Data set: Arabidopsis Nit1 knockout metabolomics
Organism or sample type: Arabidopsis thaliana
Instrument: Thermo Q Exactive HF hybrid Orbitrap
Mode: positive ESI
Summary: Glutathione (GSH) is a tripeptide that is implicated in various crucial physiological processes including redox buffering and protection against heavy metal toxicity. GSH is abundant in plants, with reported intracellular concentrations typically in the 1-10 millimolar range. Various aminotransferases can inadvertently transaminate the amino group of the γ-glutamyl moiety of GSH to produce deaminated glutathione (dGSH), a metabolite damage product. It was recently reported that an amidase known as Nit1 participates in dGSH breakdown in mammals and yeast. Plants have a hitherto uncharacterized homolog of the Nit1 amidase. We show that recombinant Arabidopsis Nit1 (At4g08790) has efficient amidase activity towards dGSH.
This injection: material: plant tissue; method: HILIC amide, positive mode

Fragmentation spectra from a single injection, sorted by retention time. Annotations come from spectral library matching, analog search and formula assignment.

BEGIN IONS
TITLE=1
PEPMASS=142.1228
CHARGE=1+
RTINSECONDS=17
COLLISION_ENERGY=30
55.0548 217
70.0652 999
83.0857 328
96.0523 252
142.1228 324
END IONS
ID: Ion formula C8H16NO+; adduct and structure open.
Peaks: 55.0548 C4H7+ loss of C4H9NO | 70.0652 C4H8N+ loss of C4H8O | 83.0857 C6H11+ loss of C2H5NO | 142.1228 C8H16NO+ (precursor)

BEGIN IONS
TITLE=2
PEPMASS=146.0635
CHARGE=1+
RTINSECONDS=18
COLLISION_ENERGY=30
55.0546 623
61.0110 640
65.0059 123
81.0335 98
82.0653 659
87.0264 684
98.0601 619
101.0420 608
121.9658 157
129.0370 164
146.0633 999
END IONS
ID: Ion formula C6H12NOS+; adduct and structure open.
Peaks: 55.0546 C4H7+ loss of C2H5NOS | 61.0110 C2H5S+ loss of C4H7NO | 65.0059 CH5OS+ loss of C5H7N | 81.0335 C5H5O+ loss of CH7NS | 82.0653 C5H8N+ loss of CH4OS | 87.0264 C4H7S+ loss of C2H5NO | 98.0601 C5H8NO+ loss of CH4S | 101.0420 C5H9S+ loss of CH3NO | 129.0370 C6H9OS+ loss of NH3 | 146.0633 C6H12NOS+ (precursor)

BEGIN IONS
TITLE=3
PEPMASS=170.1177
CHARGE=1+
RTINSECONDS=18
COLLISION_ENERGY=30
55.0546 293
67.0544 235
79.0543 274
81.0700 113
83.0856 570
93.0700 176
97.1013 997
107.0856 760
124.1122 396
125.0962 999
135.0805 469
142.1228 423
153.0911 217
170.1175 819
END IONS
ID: Ion formula C9H16NO2+; adduct and structure open.
Peaks: 55.0546 C4H7+ | 67.0544 C5H7+ | 79.0543 C6H7+ loss of C3H9NO2 | 81.0700 C6H9+ loss of C3H7NO2 | 83.0856 C6H11+ loss of C3H5NO2 | 93.0700 C7H9+ loss of C2H7NO2 | 97.1013 C7H13+ loss of C2H3NO2 | 107.0856 C8H11+ loss of CH5NO2 | 124.1122 C8H14N+ loss of CH2O2 | 125.0962 C8H13O+ loss of CH3NO | 135.0805 C9H11O+ loss of H2O + NH3 | 142.1228 C8H16NO+ loss of CO | 153.0911 C9H13O2+ loss of NH3 | 170.1175 C9H16NO2+ (precursor)

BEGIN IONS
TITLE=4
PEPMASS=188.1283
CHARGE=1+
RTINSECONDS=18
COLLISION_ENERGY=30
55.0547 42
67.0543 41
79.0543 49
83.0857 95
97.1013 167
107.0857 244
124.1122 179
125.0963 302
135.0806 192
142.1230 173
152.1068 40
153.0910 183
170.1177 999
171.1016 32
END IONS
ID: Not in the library, but it fragments like Azelaic acid (O=C(O)CCCCCCCC(=O)O) offset by -0.9840 = +HN -O. So [M+H]+ of C9H17NO3. Suggests O replaced by NH (such as acid to amide). The link is tentative.
Peaks: 55.0547 C4H7+ | 67.0543 C5H7+ | 79.0543 C6H7+ | 83.0857 C6H11+ | 97.1013 C7H13+ loss of C2H5NO3 | 107.0857 C8H11+ loss of CH7NO3 | 124.1122 C8H14N+ loss of CH2O2 + H2O | 125.0963 C8H13O+ loss of CH5NO2 | 135.0806 C9H11O+ loss of 2 H2O + NH3 | 142.1230 C8H16NO+ loss of CH2O2 | 152.1068 C9H14NO+ loss of 2 H2O | 153.0910 C9H13O2+ loss of H2O + NH3 | 170.1177 C9H16NO2+ loss of H2O | 171.1016 C9H15O3+ loss of NH3

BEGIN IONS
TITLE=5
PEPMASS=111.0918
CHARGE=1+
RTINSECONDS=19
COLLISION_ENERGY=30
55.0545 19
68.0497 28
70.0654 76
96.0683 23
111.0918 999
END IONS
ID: Ion formula C6H11N2+; adduct and structure open.
Peaks: 55.0545 C4H7+ loss of C2H4N2 | 68.0497 C4H6N+ loss of C2H5N | 70.0654 C4H8N+ loss of C2H3N | 111.0918 C6H11N2+ (precursor)

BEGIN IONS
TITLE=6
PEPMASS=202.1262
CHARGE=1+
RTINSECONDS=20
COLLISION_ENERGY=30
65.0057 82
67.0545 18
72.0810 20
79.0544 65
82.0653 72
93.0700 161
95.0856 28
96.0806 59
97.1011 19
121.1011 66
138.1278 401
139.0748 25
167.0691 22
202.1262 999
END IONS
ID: C10H19NOS, [M+H]+: 9-methanesulfinylnonanenitrile or an isomer (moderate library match). CS(=O)CCCCCCCCC#N.
Peaks: 79.0544 C6H7+ | 82.0653 C5H8N+ | 93.0700 C7H9+ | 95.0856 C7H11+ | 96.0806 C6H10N+ | 121.1011 C9H13+ loss of CH7NOS | 138.1278 C9H16N+ loss of CH4OS | 202.1262 C10H20NOS+ (precursor)

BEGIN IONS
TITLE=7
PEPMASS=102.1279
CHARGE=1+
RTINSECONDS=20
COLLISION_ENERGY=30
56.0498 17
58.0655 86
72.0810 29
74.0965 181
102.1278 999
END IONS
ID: C6H16N+; most likely C6H15N as [M+H]+. No structure assigned.
Ranked candidates for C6H15N [M+H]+: Triethylamine, CCN(CC)CC, p=0.45 | not listed, p=0.55
Peaks: 58.0655 C3H8N+ loss of C3H8 | 72.0810 C4H10N+ loss of C2H6 | 74.0965 C4H12N+ loss of C2H4 | 102.1278 C6H16N+ (precursor)

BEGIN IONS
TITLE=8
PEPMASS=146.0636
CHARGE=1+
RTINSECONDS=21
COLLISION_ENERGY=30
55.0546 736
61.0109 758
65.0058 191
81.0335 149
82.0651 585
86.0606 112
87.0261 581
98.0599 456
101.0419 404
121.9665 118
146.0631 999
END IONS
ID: Ion formula C6H12NOS+; adduct and structure open.
Peaks: 55.0546 C4H7+ loss of C2H5NOS | 61.0109 C2H5S+ loss of C4H7NO | 65.0058 CH5OS+ loss of C5H7N | 81.0335 C5H5O+ loss of CH7NS | 82.0651 C5H8N+ loss of CH4OS | 86.0606 C4H8NO+ loss of C2H4S | 87.0261 C4H7S+ loss of C2H5NO | 98.0599 C5H8NO+ loss of CH4S | 101.0419 C5H9S+ loss of CH3NO | 146.0631 C6H12NOS+ (precursor)

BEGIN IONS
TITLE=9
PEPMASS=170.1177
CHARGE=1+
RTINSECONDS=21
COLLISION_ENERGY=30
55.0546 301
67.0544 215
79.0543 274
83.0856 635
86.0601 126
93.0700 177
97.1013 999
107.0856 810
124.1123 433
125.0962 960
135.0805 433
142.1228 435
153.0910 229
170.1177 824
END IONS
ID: Ion formula C9H16NO2+; adduct and structure open.
Peaks: 55.0546 C4H7+ | 67.0544 C5H7+ | 79.0543 C6H7+ loss of C3H9NO2 | 83.0856 C6H11+ loss of C3H5NO2 | 86.0601 C4H8NO+ loss of C5H8O | 93.0700 C7H9+ loss of C2H7NO2 | 97.1013 C7H13+ loss of C2H3NO2 | 107.0856 C8H11+ loss of CH5NO2 | 124.1123 C8H14N+ loss of CH2O2 | 125.0962 C8H13O+ loss of CH3NO | 135.0805 C9H11O+ loss of H2O + NH3 | 142.1228 C8H16NO+ loss of CO | 153.0910 C9H13O2+ loss of NH3 | 170.1177 C9H16NO2+ (precursor)

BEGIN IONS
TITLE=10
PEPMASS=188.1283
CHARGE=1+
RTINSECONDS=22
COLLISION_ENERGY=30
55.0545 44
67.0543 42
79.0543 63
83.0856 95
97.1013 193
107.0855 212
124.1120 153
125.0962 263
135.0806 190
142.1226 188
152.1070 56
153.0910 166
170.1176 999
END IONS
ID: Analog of Azelaic acid (O=C(O)CCCCCCCC(=O)O); mass difference -0.9840, +HN -O. So [M+H]+ of C9H17NO3. Suggests O replaced by NH (such as acid to amide). The scaffold is a hypothesis.
Peaks: 55.0545 C4H7+ | 67.0543 C5H7+ | 79.0543 C6H7+ | 83.0856 C6H11+ | 97.1013 C7H13+ loss of C2H5NO3 | 107.0855 C8H11+ loss of CH7NO3 | 124.1120 C8H14N+ loss of CH2O2 + H2O | 125.0962 C8H13O+ loss of CH5NO2 | 135.0806 C9H11O+ loss of 2 H2O + NH3 | 142.1226 C8H16NO+ loss of CH2O2 | 152.1070 C9H14NO+ loss of 2 H2O | 153.0910 C9H13O2+ loss of H2O + NH3 | 170.1176 C9H16NO2+ loss of H2O

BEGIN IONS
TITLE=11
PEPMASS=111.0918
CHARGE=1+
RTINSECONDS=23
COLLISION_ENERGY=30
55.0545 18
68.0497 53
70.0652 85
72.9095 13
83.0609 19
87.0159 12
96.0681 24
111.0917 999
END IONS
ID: Ion formula C6H11N2+; adduct and structure open.
Peaks: 55.0545 C4H7+ loss of C2H4N2 | 68.0497 C4H6N+ loss of C2H5N | 70.0652 C4H8N+ loss of C2H3N | 83.0609 C4H7N2+ loss of C2H4 | 111.0917 C6H11N2+ (precursor)

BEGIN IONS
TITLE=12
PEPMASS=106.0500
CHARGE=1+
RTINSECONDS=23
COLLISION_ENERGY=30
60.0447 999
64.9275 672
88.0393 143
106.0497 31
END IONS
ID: C3H8NO3+; most likely C3H7NO3 as [M+H]+. No structure assigned. Likely class: Carboxylic acids and derivatives.
Ranked candidates for C3H7NO3 [M+H]+: SERINE, NC(CO)C(=O)O, p=0.41 | not listed, p=0.59
Peaks: 60.0447 C2H6NO+ loss of CH2O2 | 88.0393 C3H6NO2+ loss of H2O | 106.0497 C3H8NO3+ (precursor)

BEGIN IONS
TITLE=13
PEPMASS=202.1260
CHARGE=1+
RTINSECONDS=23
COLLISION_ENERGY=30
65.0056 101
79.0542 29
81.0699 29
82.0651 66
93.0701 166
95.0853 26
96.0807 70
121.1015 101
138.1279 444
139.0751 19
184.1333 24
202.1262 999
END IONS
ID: [M+H]+ of 9-methanesulfinylnonanenitrile (C10H19NOS); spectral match. CS(=O)CCCCCCCCC#N.
Peaks: 79.0542 C6H7+ | 81.0699 C6H9+ | 82.0651 C5H8N+ from *CCCCC#N | 93.0701 C7H9+ | 95.0853 C7H11+ | 96.0807 C6H10N+ from *CCCCCC#N | 121.1015 C9H13+ loss of CH7NOS | 138.1279 C9H16N+ from *CCCCCCCCC#N | 202.1262 C10H20NOS+ (precursor)

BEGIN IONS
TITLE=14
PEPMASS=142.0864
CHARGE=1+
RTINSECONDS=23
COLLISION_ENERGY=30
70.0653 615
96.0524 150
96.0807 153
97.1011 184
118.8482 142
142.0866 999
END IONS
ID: Ion formula C7H12NO2+; adduct and structure open.
Ranked candidates for C7H13NO3 [M+H-H2O]+: 1-(1-hydroxyethyl)pyrrolidine-2-carboxylic acid, CC(O)N1CCCC1C(=O)O, p=0.18 | not listed, p=0.82
Peaks: 70.0653 C4H8N+ loss of C3H4O2 | 96.0807 C6H10N+ loss of CH2O2 | 142.0866 C7H12NO2+ (precursor)

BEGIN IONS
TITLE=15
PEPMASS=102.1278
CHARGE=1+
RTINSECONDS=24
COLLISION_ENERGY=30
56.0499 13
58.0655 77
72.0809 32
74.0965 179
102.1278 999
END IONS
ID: C6H16N+; most likely C6H15N as [M+H]+. No structure assigned. Likely class: Organonitrogen compounds.
Ranked candidates for C6H15N [M+H]+: Triethylamine, CCN(CC)CC, p=0.45 | not listed, p=0.55
Peaks: 58.0655 C3H8N+ loss of C3H8 | 72.0809 C4H10N+ loss of C2H6 | 74.0965 C4H12N+ loss of C2H4 | 102.1278 C6H16N+ (precursor)

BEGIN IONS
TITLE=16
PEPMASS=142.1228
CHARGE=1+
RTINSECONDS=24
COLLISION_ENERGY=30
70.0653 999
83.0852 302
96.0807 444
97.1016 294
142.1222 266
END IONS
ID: Ion formula C8H16NO+; adduct and structure open.
Ranked candidates for C8H17NO2 [M+H-H2O]+: Pregabalin, CC(C)CC(CN)CC(=O)O, p=0.18 | not listed, p=0.82
Peaks: 70.0653 C4H8N+ loss of C4H8O | 83.0852 C6H11+ loss of C2H5NO | 96.0807 C6H10N+ loss of C2H6O | 97.1016 C7H13+ loss of CH3NO | 142.1222 C8H16NO+ (precursor)

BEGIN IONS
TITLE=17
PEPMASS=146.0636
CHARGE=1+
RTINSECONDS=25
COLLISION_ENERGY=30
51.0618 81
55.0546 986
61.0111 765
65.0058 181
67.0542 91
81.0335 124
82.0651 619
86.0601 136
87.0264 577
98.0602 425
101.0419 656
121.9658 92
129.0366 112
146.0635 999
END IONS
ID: Ion formula C6H12NOS+; adduct and structure open. Likely class: Sulfoxides.
Peaks: 55.0546 C4H7+ loss of C2H5NOS | 61.0111 C2H5S+ loss of C4H7NO | 65.0058 CH5OS+ loss of C5H7N | 67.0542 C5H7+ loss of CH5NOS | 81.0335 C5H5O+ loss of CH7NS | 82.0651 C5H8N+ loss of CH4OS | 86.0601 C4H8NO+ loss of C2H4S | 87.0264 C4H7S+ loss of C2H5NO | 98.0602 C5H8NO+ loss of CH4S | 101.0419 C5H9S+ loss of CH3NO | 129.0366 C6H9OS+ loss of NH3 | 146.0635 C6H12NOS+ (precursor)

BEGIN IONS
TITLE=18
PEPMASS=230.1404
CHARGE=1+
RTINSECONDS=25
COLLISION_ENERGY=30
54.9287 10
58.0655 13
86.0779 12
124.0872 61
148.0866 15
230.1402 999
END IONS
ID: Best ion formula, uncertain: C12H16N5+.
Peaks: 58.0655 C3H8N+ | 124.0872 C6H10N3+ | 148.0866 C8H10N3+ loss of C4H6N2 | 230.1402 C12H16N5+ (precursor)

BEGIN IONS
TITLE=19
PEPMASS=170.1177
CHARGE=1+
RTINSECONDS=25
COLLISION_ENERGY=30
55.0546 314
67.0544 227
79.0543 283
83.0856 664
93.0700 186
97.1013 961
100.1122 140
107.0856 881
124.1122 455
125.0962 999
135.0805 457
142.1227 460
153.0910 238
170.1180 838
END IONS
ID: Ion formula C9H16NO2+; adduct and structure open.
Peaks: 55.0546 C4H7+ | 67.0544 C5H7+ | 79.0543 C6H7+ loss of C3H9NO2 | 83.0856 C6H11+ loss of C3H5NO2 | 93.0700 C7H9+ loss of C2H7NO2 | 97.1013 C7H13+ loss of C2H3NO2 | 100.1122 C6H14N+ loss of C3H2O2 | 107.0856 C8H11+ loss of CH5NO2 | 124.1122 C8H14N+ loss of CH2O2 | 125.0962 C8H13O+ loss of CH3NO | 135.0805 C9H11O+ loss of H2O + NH3 | 142.1227 C8H16NO+ loss of CO | 153.0910 C9H13O2+ loss of NH3 | 170.1180 C9H16NO2+ (precursor)

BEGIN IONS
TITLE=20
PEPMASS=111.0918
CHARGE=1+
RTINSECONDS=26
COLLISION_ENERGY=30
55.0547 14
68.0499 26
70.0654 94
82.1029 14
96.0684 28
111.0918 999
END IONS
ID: Ion formula C6H11N2+; adduct and structure open.
Peaks: 55.0547 C4H7+ loss of C2H4N2 | 68.0499 C4H6N+ loss of C2H5N | 70.0654 C4H8N+ loss of C2H3N | 111.0918 C6H11N2+ (precursor)

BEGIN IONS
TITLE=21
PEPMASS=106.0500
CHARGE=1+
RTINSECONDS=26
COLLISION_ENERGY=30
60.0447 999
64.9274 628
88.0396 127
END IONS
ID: C3H8NO3+; most likely C3H7NO3 as [M+H]+. No structure assigned. Likely class: Carboxylic acids and derivatives.
Ranked candidates for C3H7NO3 [M+H]+: SERINE, NC(CO)C(=O)O, p=0.41 | not listed, p=0.59
Peaks: 60.0447 C2H6NO+ loss of CH2O2 | 88.0396 C3H6NO2+ loss of H2O

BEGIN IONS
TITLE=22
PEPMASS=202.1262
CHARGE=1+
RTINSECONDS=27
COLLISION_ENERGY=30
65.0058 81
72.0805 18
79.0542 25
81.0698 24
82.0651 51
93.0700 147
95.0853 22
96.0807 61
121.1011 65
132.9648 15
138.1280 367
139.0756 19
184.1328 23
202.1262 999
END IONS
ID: 9-methanesulfinylnonanenitrile, C10H19NOS, [M+H]+, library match (level 2). SMILES CS(=O)CCCCCCCCC#N.
Peaks: 79.0542 C6H7+ | 81.0698 C6H9+ | 82.0651 C5H8N+ from *CCCCC#N | 93.0700 C7H9+ | 95.0853 C7H11+ | 96.0807 C6H10N+ from *CCCCCC#N | 121.1011 C9H13+ loss of CH7NOS | 138.1280 C9H16N+ from *CCCCCCCCC#N | 202.1262 C10H20NOS+ (precursor)

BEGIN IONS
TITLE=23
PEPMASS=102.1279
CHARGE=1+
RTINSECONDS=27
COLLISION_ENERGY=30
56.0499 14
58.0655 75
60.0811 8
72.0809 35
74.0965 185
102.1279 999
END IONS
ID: C6H16N+; most likely C6H15N as [M+H]+. No structure assigned.
Ranked candidates for C6H15N [M+H]+: Triethylamine, CCN(CC)CC, p=0.45 | not listed, p=0.55
Peaks: 58.0655 C3H8N+ loss of C3H8 | 60.0811 C3H10N+ loss of C3H6 | 72.0809 C4H10N+ loss of C2H6 | 74.0965 C4H12N+ loss of C2H4 | 102.1279 C6H16N+ (precursor)

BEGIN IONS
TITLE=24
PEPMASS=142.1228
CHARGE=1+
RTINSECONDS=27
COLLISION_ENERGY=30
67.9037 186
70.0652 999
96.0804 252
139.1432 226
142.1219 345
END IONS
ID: Ion formula C8H16NO+; adduct and structure open.
Peaks: 70.0652 C4H8N+ loss of C4H8O | 96.0804 C6H10N+ loss of C2H6O | 142.1219 C8H16NO+ (precursor)

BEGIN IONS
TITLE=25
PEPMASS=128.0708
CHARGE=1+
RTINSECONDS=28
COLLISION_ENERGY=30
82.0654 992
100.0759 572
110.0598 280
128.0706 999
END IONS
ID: Ion formula C6H10NO2+; adduct and structure open.
Peaks: 82.0654 C5H8N+ loss of CH2O2 | 100.0759 C5H10NO+ loss of CO | 110.0598 C6H8NO+ loss of H2O | 128.0706 C6H10NO2+ (precursor)

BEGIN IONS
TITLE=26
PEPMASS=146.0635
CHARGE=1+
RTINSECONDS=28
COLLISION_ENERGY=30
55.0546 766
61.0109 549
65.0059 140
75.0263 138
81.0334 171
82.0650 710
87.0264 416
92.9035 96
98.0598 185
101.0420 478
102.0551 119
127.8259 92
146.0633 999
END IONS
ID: Ion formula C6H12NOS+; adduct and structure open.
Peaks: 55.0546 C4H7+ loss of C2H5NOS | 61.0109 C2H5S+ loss of C4H7NO | 65.0059 CH5OS+ loss of C5H7N | 75.0263 C3H7S+ loss of C3H5NO | 81.0334 C5H5O+ loss of CH7NS | 82.0650 C5H8N+ loss of CH4OS | 87.0264 C4H7S+ loss of C2H5NO | 98.0598 C5H8NO+ loss of CH4S | 101.0420 C5H9S+ loss of CH3NO | 146.0633 C6H12NOS+ (precursor)

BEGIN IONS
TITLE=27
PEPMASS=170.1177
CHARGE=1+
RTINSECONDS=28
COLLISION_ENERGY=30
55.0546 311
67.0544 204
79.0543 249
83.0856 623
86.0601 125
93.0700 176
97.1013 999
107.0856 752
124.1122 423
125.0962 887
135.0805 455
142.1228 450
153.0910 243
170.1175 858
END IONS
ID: Ion formula C9H16NO2+; adduct and structure open.
Peaks: 55.0546 C4H7+ | 67.0544 C5H7+ | 79.0543 C6H7+ loss of C3H9NO2 | 83.0856 C6H11+ loss of C3H5NO2 | 86.0601 C4H8NO+ loss of C5H8O | 93.0700 C7H9+ loss of C2H7NO2 | 97.1013 C7H13+ loss of C2H3NO2 | 107.0856 C8H11+ loss of CH5NO2 | 124.1122 C8H14N+ loss of CH2O2 | 125.0962 C8H13O+ loss of CH3NO | 135.0805 C9H11O+ loss of H2O + NH3 | 142.1228 C8H16NO+ loss of CO | 153.0910 C9H13O2+ loss of NH3 | 170.1175 C9H16NO2+ (precursor)

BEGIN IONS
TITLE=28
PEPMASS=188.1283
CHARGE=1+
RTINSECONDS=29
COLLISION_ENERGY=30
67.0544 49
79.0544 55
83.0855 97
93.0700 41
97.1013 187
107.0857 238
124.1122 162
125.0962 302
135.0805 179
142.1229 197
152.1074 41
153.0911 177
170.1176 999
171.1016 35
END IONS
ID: C9H18NO3+; most likely C9H17NO3 as [M+H]+. No structure assigned.
Ranked candidates for C9H17NO3 [M+H]+: 9-amino-9-oxononanoic acid, NC(=O)CCCCCCCC(=O)O, p=0.35 | 8-amino-7-oxononanoic acid, CC(N)C(=O)CCCCCC(=O)O, p=0.07 | 8-amino-2-methyl-8-oxooctanoic acid, CC(CCCCCC(N)=O)C(=O)O, p=0.05 | not listed, p=0.53
Peaks: 67.0544 C5H7+ | 79.0544 C6H7+ | 83.0855 C6H11+ | 93.0700 C7H9+ loss of C2H9NO3 | 97.1013 C7H13+ loss of C2H5NO3 | 107.0857 C8H11+ loss of CH7NO3 | 124.1122 C8H14N+ loss of CH2O2 + H2O | 125.0962 C8H13O+ loss of CH5NO2 | 135.0805 C9H11O+ loss of 2 H2O + NH3 | 142.1229 C8H16NO+ loss of CH2O2 | 152.1074 C9H14NO+ loss of 2 H2O | 153.0911 C9H13O2+ loss of H2O + NH3 | 170.1176 C9H16NO2+ loss of H2O

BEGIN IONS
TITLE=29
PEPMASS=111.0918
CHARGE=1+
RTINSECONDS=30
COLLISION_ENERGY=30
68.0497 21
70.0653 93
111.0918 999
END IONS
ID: Ion formula C6H11N2+; adduct and structure open.
Peaks: 68.0497 C4H6N+ loss of C2H5N | 70.0653 C4H8N+ loss of C2H3N | 111.0918 C6H11N2+ (precursor)

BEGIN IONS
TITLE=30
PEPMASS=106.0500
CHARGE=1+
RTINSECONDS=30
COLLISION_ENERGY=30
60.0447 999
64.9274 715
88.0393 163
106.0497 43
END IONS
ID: C3H8NO3+; most likely C3H7NO3 as [M+H]+. No structure assigned.
Ranked candidates for C3H7NO3 [M+H]+: SERINE, NC(CO)C(=O)O, p=0.41 | not listed, p=0.59
Peaks: 60.0447 C2H6NO+ loss of CH2O2 | 88.0393 C3H6NO2+ loss of H2O | 106.0497 C3H8NO3+ (precursor)

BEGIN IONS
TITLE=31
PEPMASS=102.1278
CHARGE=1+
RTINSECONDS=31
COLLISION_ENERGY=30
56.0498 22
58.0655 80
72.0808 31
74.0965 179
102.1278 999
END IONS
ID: C6H16N+; most likely C6H15N as [M+H]+. No structure assigned. Likely class: Organonitrogen compounds.
Ranked candidates for C6H15N [M+H]+: Triethylamine, CCN(CC)CC, p=0.45 | not listed, p=0.55
Peaks: 58.0655 C3H8N+ loss of C3H8 | 72.0808 C4H10N+ loss of C2H6 | 74.0965 C4H12N+ loss of C2H4 | 102.1278 C6H16N+ (precursor)

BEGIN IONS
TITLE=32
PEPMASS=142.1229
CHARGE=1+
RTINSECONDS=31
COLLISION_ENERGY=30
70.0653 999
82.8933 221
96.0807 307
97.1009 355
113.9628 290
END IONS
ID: Ion formula C8H16NO+; adduct and structure open.
Ranked candidates for C8H17NO2 [M+H-H2O]+: 2-aminooctanoic acid, CCCCCCC(N)C(=O)O, p=0.17 | not listed, p=0.83
Peaks: 70.0653 C4H8N+ loss of C4H8O | 96.0807 C6H10N+ loss of C2H6O | 97.1009 C7H13+ loss of CH3NO

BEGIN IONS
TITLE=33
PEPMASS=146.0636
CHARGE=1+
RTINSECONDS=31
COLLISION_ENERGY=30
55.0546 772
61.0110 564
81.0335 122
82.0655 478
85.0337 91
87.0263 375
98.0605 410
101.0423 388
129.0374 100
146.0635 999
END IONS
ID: Ion formula C6H12NOS+; adduct and structure open. Likely class: Sulfoxides.
Peaks: 55.0546 C4H7+ loss of C2H5NOS | 61.0110 C2H5S+ loss of C4H7NO | 81.0335 C5H5O+ loss of CH7NS | 82.0655 C5H8N+ loss of CH4OS | 87.0263 C4H7S+ loss of C2H5NO | 98.0605 C5H8NO+ loss of CH4S | 101.0423 C5H9S+ loss of CH3NO | 129.0374 C6H9OS+ loss of NH3 | 146.0635 C6H12NOS+ (precursor)
